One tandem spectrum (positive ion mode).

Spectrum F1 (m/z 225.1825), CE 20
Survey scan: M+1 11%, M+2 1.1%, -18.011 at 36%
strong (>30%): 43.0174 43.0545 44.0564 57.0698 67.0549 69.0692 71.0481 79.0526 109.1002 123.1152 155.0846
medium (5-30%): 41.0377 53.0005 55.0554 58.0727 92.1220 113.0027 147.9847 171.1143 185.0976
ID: The ion is C14H25O2+. It comes off at 10.0 min.
Peak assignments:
41.0377 C3H5+
43.0174 C2H3O+
43.0545 C3H7+
57.0698 C4H9+
69.0692 C5H9+
71.0481 C4H7O+
109.1002 C8H13+
123.1152 C9H15+
Structure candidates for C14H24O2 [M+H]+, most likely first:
Linalyl butyrate, C=CC(C)(CCC=C(C)C)OC(=O)CCC: 0.22
9E,11-Dodecadienyl acetate, C=CC=CCCCCCCCCOC(C)=O: 0.08
none of these: 0.70

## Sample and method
Species: Homo sapiens
Instrument: Bruker TIMS tof MS
Extract: FASP residue (concentrate)
Material: urine
Sample metadata: chromatography: Reversed phase; Bruker Intensity Solo 1.8 C18-2 (2.1 × 100 mm 1.8 μm 90 Å)
Data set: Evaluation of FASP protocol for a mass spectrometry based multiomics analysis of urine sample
